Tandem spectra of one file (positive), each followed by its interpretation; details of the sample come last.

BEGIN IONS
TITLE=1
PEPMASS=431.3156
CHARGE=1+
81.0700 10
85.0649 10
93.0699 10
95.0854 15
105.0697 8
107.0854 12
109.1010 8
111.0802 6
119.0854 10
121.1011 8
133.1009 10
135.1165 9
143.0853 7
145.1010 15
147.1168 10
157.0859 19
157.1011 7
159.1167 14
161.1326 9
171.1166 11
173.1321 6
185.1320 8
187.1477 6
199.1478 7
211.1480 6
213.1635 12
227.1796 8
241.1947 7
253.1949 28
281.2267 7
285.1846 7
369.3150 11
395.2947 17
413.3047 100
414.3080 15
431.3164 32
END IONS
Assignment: Ion formula C27H43O4+; adduct and structure open. Class: Steroids and steroid derivatives. Retention time: 12.2 min. CE 30.
Assigned peaks: 431.3164 = precursor; 413.3047 = C27H41O3+ (loss of H2O); 395.2947 = C27H39O2+ (loss of 2 H2O); 369.3150 = C26H41O+ (loss of CH2O3); 285.1846 = C19H25O2+; 281.2267 = C21H29+; 253.1949 = C19H25+; 241.1947 = C18H25+; 227.1796 = C17H23+; 213.1635 = C16H21+; 211.1480 = C16H19+; 199.1478 = C15H19+; 187.1477 = C14H19+; 185.1320 = C14H17+; 173.1321 = C13H17+; 171.1166 = C13H15+; 161.1326 = C12H17+; 159.1167 = C12H15+; 157.1011 = C12H13+; 157.0859 = C8H13O3+; 147.1168 = C11H15+; 145.1010 = C11H13+; 143.0853 = C11H11+; 135.1165 = C10H15+; 121.1011 = C9H13+; 119.0854 = C9H11+; 111.0802 = C7H11O+; 109.1010 = C8H13+; 107.0854 = C8H11+; 105.0697 = C8H9+; 95.0854 = C7H11+; 93.0699 = C7H9+; 85.0649 = C5H9O+; 81.0700 = C6H9+

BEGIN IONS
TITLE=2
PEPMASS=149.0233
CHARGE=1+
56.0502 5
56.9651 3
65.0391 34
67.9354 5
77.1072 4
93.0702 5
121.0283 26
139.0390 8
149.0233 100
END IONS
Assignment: Ion formula C8H5O3+; adduct and structure open. Retention time: 12.2 min. CE 30.
Assigned peaks: 149.0233 = precursor; 121.0283 = C7H5O2+ (loss of CO); 65.0391 = C5H5+ (loss of C3O3)

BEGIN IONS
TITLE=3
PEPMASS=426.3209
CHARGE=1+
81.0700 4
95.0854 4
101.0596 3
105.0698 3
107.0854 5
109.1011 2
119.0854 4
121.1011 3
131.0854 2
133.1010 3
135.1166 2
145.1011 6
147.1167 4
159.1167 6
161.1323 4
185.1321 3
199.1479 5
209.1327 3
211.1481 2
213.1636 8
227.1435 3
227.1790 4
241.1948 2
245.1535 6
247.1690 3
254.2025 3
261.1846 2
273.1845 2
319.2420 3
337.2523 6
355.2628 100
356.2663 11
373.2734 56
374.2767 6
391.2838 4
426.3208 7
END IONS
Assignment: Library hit: cholic acid; C24H40O5; [M+NH4]+; CC(CCC(=O)O)C1CCC2C3C(O)CC4CC(O)CCC4(C)C3CC(O)C12C. Belongs to Lipids and lipid-like molecules > Steroids and steroid derivatives. Retention time: 12.2 min. CE 30.
Assigned peaks: 426.3208 = precursor; 391.2838 = C24H39O4+ (loss of H2O + NH3); 373.2734 = C24H37O3+ (loss of 2 H2O + NH3); 355.2628 = C24H35O2+ (loss of H9NO3); 337.2523 = C24H33O+ (loss of H11NO4); 227.1790 = C17H23+; 227.1435 = C16H19O+; 213.1636 = C16H21+; 209.1327 = C16H17+; 199.1479 = C15H19+; 185.1321 = C14H17+; 161.1323 = C12H17+; 159.1167 = C12H15+; 147.1167 = C11H15+; 145.1011 = C11H13+; 135.1166 = C10H15+; 131.0854 = C10H11+; 121.1011 = C9H13+; 119.0854 = C9H11+; 107.0854 = C8H11+; 105.0698 = C8H9+; 101.0596 = C5H9O2+ (*C(C)CCC(=O)O); 95.0854 = C7H11+; 81.0700 = C6H9+

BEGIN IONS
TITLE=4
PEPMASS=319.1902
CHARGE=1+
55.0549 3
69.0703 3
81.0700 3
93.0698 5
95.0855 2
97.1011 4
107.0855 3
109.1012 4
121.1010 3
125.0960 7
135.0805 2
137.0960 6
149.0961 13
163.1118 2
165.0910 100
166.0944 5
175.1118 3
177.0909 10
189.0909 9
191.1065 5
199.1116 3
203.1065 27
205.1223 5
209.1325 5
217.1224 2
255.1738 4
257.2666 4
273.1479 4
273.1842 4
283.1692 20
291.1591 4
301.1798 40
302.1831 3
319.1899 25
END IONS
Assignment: Ion formula C19H27O4+; adduct and structure open. Retention time: 12.2 min. CE 30.
Assigned peaks: 319.1899 = precursor; 301.1798 = C19H25O3+ (loss of H2O); 291.1591 = C17H23O4+ (loss of C2H4); 283.1692 = C19H23O2+ (loss of 2 H2O); 273.1842 = C18H25O2+ (loss of CH2O2); 273.1479 = C17H21O3+ (loss of C2H6O); 209.1325 = C16H17+; 205.1223 = C13H17O2+; 203.1065 = C13H15O2+; 191.1065 = C12H15O2+; 189.0909 = C12H13O2+; 177.0909 = C11H13O2+; 165.0910 = C10H13O2+; 149.0961 = C10H13O+; 137.0960 = C9H13O+; 125.0960 = C8H13O+; 97.1011 = C7H13+; 93.0698 = C7H9+

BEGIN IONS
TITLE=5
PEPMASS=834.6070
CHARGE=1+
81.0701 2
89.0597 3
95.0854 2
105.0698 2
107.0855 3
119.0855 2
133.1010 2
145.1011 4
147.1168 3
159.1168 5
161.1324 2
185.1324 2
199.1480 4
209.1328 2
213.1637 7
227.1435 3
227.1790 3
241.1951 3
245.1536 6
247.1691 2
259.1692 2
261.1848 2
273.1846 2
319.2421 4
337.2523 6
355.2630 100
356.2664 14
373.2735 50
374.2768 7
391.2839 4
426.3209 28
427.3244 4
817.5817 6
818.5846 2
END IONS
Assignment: Ion formula C48H84NO10+; adduct and structure open. Another ion of the same compound would help confirm this. Retention time: 12.2 min. CE 30.
Assigned peaks: 817.5817 = C48H81O10+ (loss of NH3); 426.3209 = C24H44NO5+; 373.2735 = C24H37O3+; 355.2630 = C24H35O2+; 337.2523 = C24H33O+; 319.2421 = C24H31+; 245.1536 = C16H21O2+; 213.1637 = C16H21+; 199.1480 = C15H19+; 159.1168 = C12H15+

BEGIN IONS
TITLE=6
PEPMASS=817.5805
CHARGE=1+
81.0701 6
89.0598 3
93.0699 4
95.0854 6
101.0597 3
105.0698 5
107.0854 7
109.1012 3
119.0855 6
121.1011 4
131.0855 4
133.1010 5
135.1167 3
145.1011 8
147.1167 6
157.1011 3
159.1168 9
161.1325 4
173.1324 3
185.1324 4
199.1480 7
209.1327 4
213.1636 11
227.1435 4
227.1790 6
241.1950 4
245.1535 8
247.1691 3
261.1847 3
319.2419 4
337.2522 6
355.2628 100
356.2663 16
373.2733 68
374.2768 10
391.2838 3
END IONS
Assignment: Ion formula C48H81O10+; adduct and structure open. Class: Steroids and steroid derivatives. Retention time: 12.2 min. CE 30.
Assigned peaks: 373.2733 = C24H37O3+; 355.2628 = C24H35O2+; 337.2522 = C24H33O+; 319.2419 = C24H31+; 245.1535 = C16H21O2+; 227.1790 = C17H23+; 227.1435 = C16H19O+; 213.1636 = C16H21+; 199.1480 = C15H19+; 185.1324 = C14H17+; 161.1325 = C12H17+; 159.1168 = C12H15+; 147.1167 = C11H15+; 145.1011 = C11H13+; 119.0855 = C9H11+; 107.0854 = C8H11+; 105.0698 = C8H9+; 95.0854 = C7H11+; 81.0701 = C6H9+
Ranked candidates for C24H40O5 [2M+H]+: Muricholic acid, CC(CCC(=O)O)C1CCC2C3C(O)C(O)C4CC(O)CCC4(C)C3CCC12C 0.30; something else 0.70

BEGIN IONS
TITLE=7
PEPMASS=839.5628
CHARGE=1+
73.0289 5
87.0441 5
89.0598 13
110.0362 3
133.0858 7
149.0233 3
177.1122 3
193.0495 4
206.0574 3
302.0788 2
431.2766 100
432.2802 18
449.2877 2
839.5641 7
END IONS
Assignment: Ion formula C48H80NaO10+; adduct and structure open. Retention time: 12.2 min. CE 30.
Assigned peaks: 839.5641 = precursor; 431.2766 = C24H40NaO5+; 193.0495 = C10H9O4+; 87.0441 = C4H7O2+; 73.0289 = C3H5O2+

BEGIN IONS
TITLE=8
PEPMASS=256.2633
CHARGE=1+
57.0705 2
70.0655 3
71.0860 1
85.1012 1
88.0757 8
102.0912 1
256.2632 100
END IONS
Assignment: [M+H]+ of 4-Dodecylmorpholine (C16H33NO); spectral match. CCCCCCCCCCCCN1CCOCC1 Branching and double-bond position are not determined by this spectrum. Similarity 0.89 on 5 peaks. Retention time: 12.3 min. CE 30.
Assigned peaks: 256.2632 = precursor; 102.0912 = C5H12NO+; 88.0757 = C4H10NO+; 71.0860 = C5H11+; 70.0655 = C4H8N+; 57.0705 = C4H9+

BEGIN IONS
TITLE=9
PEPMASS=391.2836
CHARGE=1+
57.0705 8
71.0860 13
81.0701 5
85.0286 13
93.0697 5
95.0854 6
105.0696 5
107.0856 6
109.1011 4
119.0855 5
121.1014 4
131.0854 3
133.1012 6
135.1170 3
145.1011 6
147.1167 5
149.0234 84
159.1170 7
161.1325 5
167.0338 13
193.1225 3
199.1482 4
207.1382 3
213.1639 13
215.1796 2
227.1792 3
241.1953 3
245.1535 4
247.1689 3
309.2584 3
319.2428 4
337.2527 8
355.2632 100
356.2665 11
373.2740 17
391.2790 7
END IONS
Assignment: Ion formula C24H39O4+; adduct and structure open. Class: Steroids and steroid derivatives. Retention time: 12.3 min. CE 30.
Assigned peaks: 373.2740 = C24H37O3+ (loss of H2O); 355.2632 = C24H35O2+ (loss of 2 H2O); 337.2527 = C24H33O+ (loss of 3 H2O); 245.1535 = C16H21O2+; 213.1639 = C16H21+; 199.1482 = C15H19+; 167.0338 = C8H7O4+; 161.1325 = C12H17+; 159.1170 = C12H15+; 149.0234 = C8H5O3+; 147.1167 = C11H15+; 145.1011 = C11H13+; 119.0855 = C9H11+; 107.0856 = C8H11+; 105.0696 = C8H9+; 95.0854 = C7H11+; 93.0697 = C7H9+; 85.0286 = C4H5O2+; 81.0701 = C6H9+; 71.0860 = C5H11+; 57.0705 = C4H9+

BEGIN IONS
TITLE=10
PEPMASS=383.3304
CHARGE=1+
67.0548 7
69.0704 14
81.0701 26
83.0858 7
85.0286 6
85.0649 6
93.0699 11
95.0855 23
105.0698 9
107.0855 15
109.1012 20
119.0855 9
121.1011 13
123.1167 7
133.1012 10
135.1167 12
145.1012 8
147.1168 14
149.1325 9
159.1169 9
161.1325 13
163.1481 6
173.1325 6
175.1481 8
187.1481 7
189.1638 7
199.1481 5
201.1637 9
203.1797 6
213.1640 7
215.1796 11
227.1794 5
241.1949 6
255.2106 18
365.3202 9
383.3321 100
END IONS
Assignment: Ion formula C27H43O+; adduct and structure open. Class: Steroids and steroid derivatives. Retention time: 12.3 min. CE 30.
Assigned peaks: 383.3321 = precursor; 365.3202 = C27H41+ (loss of H2O); 255.2106 = C19H27+; 241.1949 = C18H25+; 227.1794 = C17H23+; 215.1796 = C16H23+; 213.1640 = C16H21+; 203.1797 = C15H23+; 201.1637 = C15H21+; 199.1481 = C15H19+; 189.1638 = C14H21+; 187.1481 = C14H19+; 175.1481 = C13H19+; 173.1325 = C13H17+; 163.1481 = C12H19+; 161.1325 = C12H17+; 159.1169 = C12H15+; 149.1325 = C11H17+; 147.1168 = C11H15+; 145.1012 = C11H13+; 135.1167 = C10H15+; 123.1167 = C9H15+; 121.1011 = C9H13+; 119.0855 = C9H11+; 109.1012 = C8H13+; 107.0855 = C8H11+; 105.0698 = C8H9+; 95.0855 = C7H11+; 93.0699 = C7H9+; 85.0649 = C5H9O+; 83.0858 = C6H11+; 81.0701 = C6H9+; 69.0704 = C5H9+; 67.0548 = C5H7+
Ranked candidates for C27H46O3 [M+H-2H2O]+: Dihydroxycholesterol, CC(CCCC(C)C1CCC2C3CC=C4CC(O)CCC4(C)C3CCC12C)C(O)O 0.10; Dormantinol, CC(CO)CCC(O)C(C)C1CCC2C3CC=C4CC(O)CCC4(C)C3CCC12C 0.06; 24,26-dihydroxycholesterol, CC(CO)C(O)CCC(C)C1CCC2C3CC=C4CC(O)CCC4(C)C3CCC12C 0.04; 25,27-Dihydroxycholesterol, CC(CCCC(C)(O)CO)C1CCC2C3CC=C4CC(O)CCC4(C)C3CCC12C 0.03; something else 0.77

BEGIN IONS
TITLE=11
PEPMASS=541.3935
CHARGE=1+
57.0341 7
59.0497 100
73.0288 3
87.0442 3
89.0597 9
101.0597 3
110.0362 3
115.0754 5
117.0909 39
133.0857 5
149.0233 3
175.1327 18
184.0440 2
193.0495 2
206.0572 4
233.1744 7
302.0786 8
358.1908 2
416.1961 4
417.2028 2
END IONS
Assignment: [M+H]+ of C27H56O10. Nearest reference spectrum PPG (9), CC(O)COC(C)COC(C)COC(C)COC(C)COC(C)COC(C)COC(C)COC(C)CO; the fit is partial, so an isomer is as likely. (Organic oxygen compounds / Organooxygen compounds). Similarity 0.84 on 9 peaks. Retention time: 12.4 min. CE 30.
Assigned peaks: 233.1744 = C12H25O4+; 175.1327 = C9H19O3+; 117.0909 = C6H13O2+; 115.0754 = C6H11O2+; 59.0497 = C3H7O+; 57.0341 = C3H5O+

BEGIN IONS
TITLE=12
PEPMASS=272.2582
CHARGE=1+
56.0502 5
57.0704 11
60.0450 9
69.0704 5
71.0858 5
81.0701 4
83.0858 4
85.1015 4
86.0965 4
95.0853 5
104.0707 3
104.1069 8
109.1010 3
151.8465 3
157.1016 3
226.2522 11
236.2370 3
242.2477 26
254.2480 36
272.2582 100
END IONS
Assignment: Ion formula C16H34NO2+; adduct and structure open. Retention time: 12.5 min. CE 30.
Assigned peaks: 272.2582 = precursor; 254.2480 = C16H32NO+ (loss of H2O); 242.2477 = C15H32NO+ (loss of CH2O); 236.2370 = C16H30N+ (loss of 2 H2O); 226.2522 = C15H32N+ (loss of CH2O2); 109.1010 = C8H13+; 104.1069 = C5H14NO+; 104.0707 = C4H10NO2+; 95.0853 = C7H11+; 86.0965 = C5H12N+; 85.1015 = C6H13+; 83.0858 = C6H11+; 81.0701 = C6H9+; 71.0858 = C5H11+; 69.0704 = C5H9+; 60.0450 = C2H6NO+; 57.0704 = C4H9+; 56.0502 = C3H6N+

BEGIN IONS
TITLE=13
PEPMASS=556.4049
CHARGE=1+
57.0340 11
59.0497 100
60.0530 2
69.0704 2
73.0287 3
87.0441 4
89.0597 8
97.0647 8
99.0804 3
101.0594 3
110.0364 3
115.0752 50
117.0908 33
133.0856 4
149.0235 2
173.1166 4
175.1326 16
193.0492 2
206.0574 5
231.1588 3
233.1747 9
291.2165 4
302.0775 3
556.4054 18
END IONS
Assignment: C27H58NO10+; most likely C27H54O10 as [M+NH4]+. No structure assigned. Class: Organooxygen compounds. Retention time: 12.5 min. CE 30.
Assigned peaks: 556.4054 = precursor; 233.1747 = C12H25O4+; 175.1326 = C9H19O3+; 117.0908 = C6H13O2+; 115.0752 = C6H11O2+; 97.0647 = C6H9O+; 89.0597 = C4H9O2+; 59.0497 = C3H7O+; 57.0340 = C3H5O+
Ranked candidates for C27H54O10 [M+NH4]+: CC(O)COC(C)COC(C)COC(C)COC(C)COC(C)COC(C)COC(C)COCC1CO1 (in silico) 0.11; CC(CO)OCC(C)OCC(C)OCC(C)OCC(C)OCC(C)OCC(C)OCC(C)OCC1CO1 (in silico) 0.03; something else 0.86

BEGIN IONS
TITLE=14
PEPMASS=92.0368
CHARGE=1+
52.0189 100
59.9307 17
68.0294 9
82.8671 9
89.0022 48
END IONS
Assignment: No confident match or formula. Retention time: 12.6 min. CE 30.

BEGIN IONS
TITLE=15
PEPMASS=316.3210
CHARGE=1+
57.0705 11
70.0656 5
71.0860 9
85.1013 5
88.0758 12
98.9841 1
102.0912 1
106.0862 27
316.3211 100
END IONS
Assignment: Ion formula C19H42NO2+; adduct and structure open. Retention time: 12.6 min. CE 30.
Assigned peaks: 316.3211 = precursor; 85.1013 = C6H13+; 71.0860 = C5H11+; 57.0705 = C4H9+

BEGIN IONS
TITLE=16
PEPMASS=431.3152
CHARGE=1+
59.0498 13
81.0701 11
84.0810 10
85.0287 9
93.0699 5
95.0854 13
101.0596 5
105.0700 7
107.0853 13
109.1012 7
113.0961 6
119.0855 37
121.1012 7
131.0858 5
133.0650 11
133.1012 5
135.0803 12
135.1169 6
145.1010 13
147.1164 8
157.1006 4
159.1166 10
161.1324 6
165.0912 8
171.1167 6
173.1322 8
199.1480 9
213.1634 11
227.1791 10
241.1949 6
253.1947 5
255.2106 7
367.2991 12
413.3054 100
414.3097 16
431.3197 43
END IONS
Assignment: Ion formula C27H43O4+; adduct and structure open. Class: Steroids and steroid derivatives. Retention time: 12.6 min. CE 30.
Assigned peaks: 431.3197 = precursor; 413.3054 = C27H41O3+ (loss of H2O); 367.2991 = C26H39O+ (loss of CH2O2 + H2O); 255.2106 = C19H27+; 253.1947 = C19H25+; 241.1949 = C18H25+; 227.1791 = C17H23+; 213.1634 = C16H21+; 199.1480 = C15H19+; 173.1322 = C13H17+; 171.1167 = C13H15+; 165.0912 = C10H13O2+; 161.1324 = C12H17+; 159.1166 = C12H15+; 157.1006 = C12H13+; 147.1164 = C11H15+; 145.1010 = C11H13+; 135.1169 = C10H15+; 135.0803 = C9H11O+; 133.0650 = C9H9O+; 131.0858 = C10H11+; 121.1012 = C9H13+; 119.0855 = C9H11+; 113.0961 = C7H13O+; 109.1012 = C8H13+; 107.0853 = C8H11+; 105.0700 = C8H9+; 101.0596 = C5H9O2+; 95.0854 = C7H11+; 93.0699 = C7H9+; 85.0287 = C4H5O2+; 81.0701 = C6H9+; 59.0498 = C3H7O+

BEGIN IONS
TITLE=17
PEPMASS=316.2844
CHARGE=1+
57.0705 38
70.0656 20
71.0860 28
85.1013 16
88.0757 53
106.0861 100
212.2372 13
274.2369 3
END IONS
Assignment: Ion formula C18H38NO3+; adduct and structure open. Retention time: 12.6 min. CE 30.
Assigned peaks: 212.2372 = C14H30N+; 106.0861 = C4H12NO2+; 88.0757 = C4H10NO+; 85.1013 = C6H13+; 71.0860 = C5H11+; 70.0656 = C4H8N+; 57.0705 = C4H9+
Ranked candidates for C18H37NO3 [M+H]+: N,N-bis(2-hydroxyethyl)tetradecanamide, CCCCCCCCCCCCCC(=O)N(CCO)CCO 0.25; something else 0.75

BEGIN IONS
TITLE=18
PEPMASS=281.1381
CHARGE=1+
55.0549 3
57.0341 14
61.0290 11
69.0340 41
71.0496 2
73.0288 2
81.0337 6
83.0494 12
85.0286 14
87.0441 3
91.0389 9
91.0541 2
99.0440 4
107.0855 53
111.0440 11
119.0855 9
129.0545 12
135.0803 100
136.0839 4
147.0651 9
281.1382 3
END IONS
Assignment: Ion formula C15H21O5+; adduct and structure open. Retention time: 12.7 min. CE 30.
Assigned peaks: 281.1382 = precursor; 147.0651 = C6H11O4+; 135.0803 = C9H11O+; 129.0545 = C6H9O3+; 119.0855 = C9H11+; 111.0440 = C6H7O2+; 107.0855 = C8H11+; 91.0389 = C3H7O3+; 85.0286 = C4H5O2+; 83.0494 = C5H7O+; 81.0337 = C5H5O+; 69.0340 = C4H5O+; 61.0290 = C2H5O2+; 57.0341 = C3H5O+
Ranked candidates for C15H22O6 [M+H-H2O]+: Cc1ccc(C2OC(CO)C(O)C(C(O)CO)O2)cc1C 0.27; Cc1ccc(C2OCC(O)C(C(O)C(O)CO)O2)cc1C 0.09; Cc1ccc(C2OCC(O)C(C(O)C(O)CO)O2)c(C)c1 0.07; something else 0.57

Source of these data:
MS platform: Thermo Scientific Q Exactive Plus
